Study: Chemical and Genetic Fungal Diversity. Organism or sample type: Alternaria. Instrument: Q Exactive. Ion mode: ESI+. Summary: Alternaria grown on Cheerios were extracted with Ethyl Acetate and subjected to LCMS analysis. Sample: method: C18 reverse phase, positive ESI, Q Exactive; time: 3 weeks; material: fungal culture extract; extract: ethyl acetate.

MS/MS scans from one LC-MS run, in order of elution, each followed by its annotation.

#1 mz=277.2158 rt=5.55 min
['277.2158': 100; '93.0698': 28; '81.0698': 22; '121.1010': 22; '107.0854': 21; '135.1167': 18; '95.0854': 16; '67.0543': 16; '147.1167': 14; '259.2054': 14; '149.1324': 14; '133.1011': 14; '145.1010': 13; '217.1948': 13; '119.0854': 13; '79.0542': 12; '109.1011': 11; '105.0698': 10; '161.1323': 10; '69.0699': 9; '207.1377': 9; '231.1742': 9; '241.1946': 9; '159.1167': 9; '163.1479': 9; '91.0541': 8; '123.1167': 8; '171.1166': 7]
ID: Composition C18H29O2+; not identified further.
Fragment ions: m/z 277.2158 C18H29O2+ precursor; m/z 259.2054 C18H27O+ (loss of H2O); m/z 241.1946 C18H25+ (loss of 2 H2O); m/z 231.1742 C16H23O+ (loss of C2H6O); m/z 217.1948 C16H25+ (loss of C2H4O2); m/z 207.1377 C13H19O2+ (loss of C5H10); m/z 163.1479 C12H19+; m/z 161.1323 C12H17+; m/z 159.1167 C12H15+; m/z 149.1324 C11H17+; m/z 147.1167 C11H15+; m/z 145.1010 C11H13+; m/z 135.1167 C10H15+; m/z 133.1011 C10H13+; m/z 119.0854 C9H11+; m/z 109.1011 C8H13+; m/z 107.0854 C8H11+; m/z 105.0698 C8H9+; m/z 95.0854 C7H11+; m/z 93.0698 C7H9+; m/z 91.0541 C7H7+; m/z 81.0698 C6H9+; m/z 79.0542 C6H7+; m/z 69.0699 C5H9+; m/z 67.0543 C5H7+

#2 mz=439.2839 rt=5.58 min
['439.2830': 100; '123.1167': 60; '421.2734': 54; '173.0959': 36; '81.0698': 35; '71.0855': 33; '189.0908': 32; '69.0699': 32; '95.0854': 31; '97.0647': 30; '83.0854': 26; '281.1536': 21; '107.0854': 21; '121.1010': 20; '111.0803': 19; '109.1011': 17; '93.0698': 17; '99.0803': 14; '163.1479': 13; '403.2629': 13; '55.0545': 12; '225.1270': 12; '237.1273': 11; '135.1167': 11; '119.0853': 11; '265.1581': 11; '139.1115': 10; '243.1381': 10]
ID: Composition C28H39O4+; not identified further.
Fragment ions: m/z 439.2830 C28H39O4+ precursor; m/z 421.2734 C28H37O3+ (loss of H2O); m/z 403.2629 C28H35O2+ (loss of 2 H2O); m/z 281.1536 C19H21O2+; m/z 265.1581 C19H21O+; m/z 243.1381 C16H19O2+; m/z 237.1273 C17H17O+; m/z 225.1270 C16H17O+; m/z 189.0908 C12H13O2+; m/z 173.0959 C12H13O+; m/z 163.1479 C12H19+; m/z 139.1115 C9H15O+; m/z 135.1167 C10H15+; m/z 119.0853 C9H11+; m/z 111.0803 C7H11O+; m/z 109.1011 C8H13+; m/z 107.0854 C8H11+; m/z 99.0803 C6H11O+; m/z 97.0647 C6H9O+; m/z 95.0854 C7H11+; m/z 93.0698 C7H9+; m/z 83.0854 C6H11+; m/z 81.0698 C6H9+; m/z 71.0855 C5H11+; m/z 69.0699 C5H9+; m/z 55.0545 C4H7+

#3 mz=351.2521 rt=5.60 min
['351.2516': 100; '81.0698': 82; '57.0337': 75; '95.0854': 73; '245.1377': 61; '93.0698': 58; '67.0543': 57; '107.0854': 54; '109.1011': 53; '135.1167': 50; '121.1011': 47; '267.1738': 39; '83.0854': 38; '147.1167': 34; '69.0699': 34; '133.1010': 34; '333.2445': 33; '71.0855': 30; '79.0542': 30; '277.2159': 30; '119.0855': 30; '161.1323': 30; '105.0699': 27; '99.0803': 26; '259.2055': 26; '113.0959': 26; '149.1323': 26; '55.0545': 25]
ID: Composition C21H35O4+; not identified further.
Fragment ions: m/z 351.2516 C21H35O4+ precursor; m/z 277.2159 C18H29O2+ (loss of C3H6O2); m/z 267.1738 C19H23O+ (loss of C2H12O3); m/z 259.2055 C18H27O+ (loss of C3H8O3); m/z 161.1323 C12H17+; m/z 149.1323 C11H17+; m/z 147.1167 C11H15+; m/z 135.1167 C10H15+; m/z 133.1010 C10H13+; m/z 119.0855 C9H11+; m/z 113.0959 C7H13O+; m/z 109.1011 C8H13+; m/z 107.0854 C8H11+; m/z 105.0699 C8H9+; m/z 99.0803 C6H11O+; m/z 95.0854 C7H11+; m/z 93.0698 C7H9+; m/z 83.0854 C6H11+; m/z 81.0698 C6H9+; m/z 79.0542 C6H7+; m/z 71.0855 C5H11+; m/z 69.0699 C5H9+; m/z 67.0543 C5H7+; m/z 57.0337 C3H5O+; m/z 55.0545 C4H7+

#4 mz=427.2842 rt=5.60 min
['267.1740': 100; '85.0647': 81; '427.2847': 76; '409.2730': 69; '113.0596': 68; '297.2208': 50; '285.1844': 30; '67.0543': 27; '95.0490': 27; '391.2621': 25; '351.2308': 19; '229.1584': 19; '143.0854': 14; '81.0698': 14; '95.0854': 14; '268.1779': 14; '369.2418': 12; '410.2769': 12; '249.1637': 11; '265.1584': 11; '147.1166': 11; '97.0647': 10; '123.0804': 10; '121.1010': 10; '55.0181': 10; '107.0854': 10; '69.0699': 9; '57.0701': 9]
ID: Composition C27H39O4+; not identified further.
Fragment ions: m/z 427.2847 C27H39O4+ precursor; m/z 409.2730 C27H37O3+ (loss of H2O); m/z 391.2621 C27H35O2+ (loss of 2 H2O); m/z 369.2418 C24H33O3+ (loss of C3H6O); m/z 351.2308 C24H31O2+ (loss of C3H8O2); m/z 297.2208 C21H29O+; m/z 285.1844 C19H25O2+; m/z 267.1740 C19H23O+; m/z 265.1584 C19H21O+; m/z 249.1637 C19H21+; m/z 229.1584 C16H21O+; m/z 147.1166 C11H15+; m/z 143.0854 C11H11+; m/z 123.0804 C8H11O+; m/z 113.0596 C6H9O2+; m/z 107.0854 C8H11+; m/z 97.0647 C6H9O+; m/z 95.0854 C7H11+; m/z 95.0490 C6H7O+; m/z 85.0647 C5H9O+; m/z 81.0698 C6H9+; m/z 69.0699 C5H9+; m/z 67.0543 C5H7+; m/z 57.0701 C4H9+; m/z 55.0181 C3H3O+

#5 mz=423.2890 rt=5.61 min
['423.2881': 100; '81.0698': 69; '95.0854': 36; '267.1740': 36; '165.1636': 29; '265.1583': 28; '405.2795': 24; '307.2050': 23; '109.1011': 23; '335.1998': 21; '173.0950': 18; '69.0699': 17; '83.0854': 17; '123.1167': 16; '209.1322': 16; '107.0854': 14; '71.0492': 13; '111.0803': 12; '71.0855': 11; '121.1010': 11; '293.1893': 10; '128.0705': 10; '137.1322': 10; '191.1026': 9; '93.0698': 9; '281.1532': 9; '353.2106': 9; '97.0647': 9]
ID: Best ion formula, uncertain: C28H39O3+.
Fragment ions: m/z 423.2881 C28H39O3+ precursor; m/z 405.2795 C28H37O2+ (loss of H2O); m/z 353.2106 C23H29O3+ (loss of C5H10); m/z 335.1998 C23H27O2+ (loss of C5H12O); m/z 307.2050 C22H27O+; m/z 293.1893 C21H25O+; m/z 281.1532 C19H21O2+; m/z 267.1740 C19H23O+; m/z 265.1583 C19H21O+; m/z 209.1322 C16H17+; m/z 173.0950 C12H13O+; m/z 165.1636 C12H21+; m/z 137.1322 C10H17+; m/z 111.0803 C7H11O+; m/z 109.1011 C8H13+; m/z 107.0854 C8H11+; m/z 97.0647 C6H9O+; m/z 95.0854 C7H11+; m/z 93.0698 C7H9+; m/z 83.0854 C6H11+; m/z 81.0698 C6H9+; m/z 71.0855 C5H11+; m/z 71.0492 C4H7O+; m/z 69.0699 C5H9+

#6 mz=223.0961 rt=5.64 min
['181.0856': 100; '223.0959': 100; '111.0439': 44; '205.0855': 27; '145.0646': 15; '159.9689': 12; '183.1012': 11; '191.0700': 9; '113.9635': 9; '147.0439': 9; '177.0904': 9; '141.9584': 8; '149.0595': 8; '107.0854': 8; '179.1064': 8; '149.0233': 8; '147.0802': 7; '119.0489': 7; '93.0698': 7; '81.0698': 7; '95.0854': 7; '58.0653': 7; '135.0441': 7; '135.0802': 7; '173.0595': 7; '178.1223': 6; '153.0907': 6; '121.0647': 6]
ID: Composition C12H15O4+; not identified further.
Fragment ions: m/z 223.0959 C12H15O4+ precursor; m/z 205.0855 C12H13O3+ (loss of H2O); m/z 191.0700 C11H11O3+ (loss of CH4O); m/z 181.0856 C10H13O3+ (loss of C2H2O); m/z 179.1064 C11H15O2+ (loss of CO2); m/z 177.0904 C11H13O2+ (loss of CH2O2); m/z 173.0595 C11H9O2+ (loss of CH6O2); m/z 153.0907 C9H13O2+ (loss of C3H2O2); m/z 149.0595 C9H9O2+ (loss of C3H6O2); m/z 149.0233 C8H5O3+ (loss of C4H10O); m/z 147.0802 C10H11O+ (loss of C2H4O3); m/z 147.0439 C9H7O2+ (loss of C3H8O2); m/z 145.0646 C10H9O+ (loss of C2H6O3); m/z 135.0802 C9H11O+ (loss of C3H4O3); m/z 135.0441 C8H7O2+ (loss of C4H8O2); m/z 121.0647 C8H9O+; m/z 119.0489 C8H7O+; m/z 111.0439 C6H7O2+; m/z 107.0854 C8H11+; m/z 95.0854 C7H11+; m/z 93.0698 C7H9+; m/z 81.0698 C6H9+

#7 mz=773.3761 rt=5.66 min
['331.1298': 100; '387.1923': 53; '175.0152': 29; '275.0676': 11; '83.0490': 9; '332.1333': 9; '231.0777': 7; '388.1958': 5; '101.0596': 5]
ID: Not annotated.

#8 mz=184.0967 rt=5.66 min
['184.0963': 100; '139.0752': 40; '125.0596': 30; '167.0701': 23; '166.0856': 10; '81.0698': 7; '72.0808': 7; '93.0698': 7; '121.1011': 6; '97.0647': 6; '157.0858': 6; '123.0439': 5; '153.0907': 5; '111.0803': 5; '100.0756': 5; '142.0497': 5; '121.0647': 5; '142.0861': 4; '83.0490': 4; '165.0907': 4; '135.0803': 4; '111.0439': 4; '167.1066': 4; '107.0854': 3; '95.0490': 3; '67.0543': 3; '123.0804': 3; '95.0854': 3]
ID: Composition C9H14NO3+; not identified further.
Fragment ions: m/z 184.0963 C9H14NO3+ precursor; m/z 167.0701 C9H11O3+ (loss of NH3); m/z 166.0856 C9H12NO2+ (loss of H2O); m/z 157.0858 C8H13O3+ (loss of HCN); m/z 142.0861 C7H12NO2+ (loss of C2H2O); m/z 142.0497 C6H8NO3+ (loss of C3H6); m/z 139.0752 C8H11O2+ (loss of CH3NO); m/z 125.0596 C7H9O2+ (loss of C2H5NO); m/z 123.0804 C8H11O+ (loss of CH3NO2); m/z 123.0439 C7H7O2+ (loss of C2H7NO); m/z 121.0647 C8H9O+ (loss of CH5NO2); m/z 111.0803 C7H11O+ (loss of C2H3NO2); m/z 111.0439 C6H7O2+ (loss of C3H7NO); m/z 107.0854 C8H11+ (loss of CH3NO3); m/z 100.0756 C5H10NO+ (loss of C4H4O2); m/z 97.0647 C6H9O+ (loss of C3H5NO2); m/z 95.0854 C7H11+ (loss of C2H3NO3); m/z 95.0490 C6H7O+ (loss of C3H7NO2); m/z 93.0698 C7H9+ (loss of C2H5NO3); m/z 83.0490 C5H7O+; m/z 81.0698 C6H9+; m/z 72.0808 C4H10N+; m/z 67.0543 C5H7+
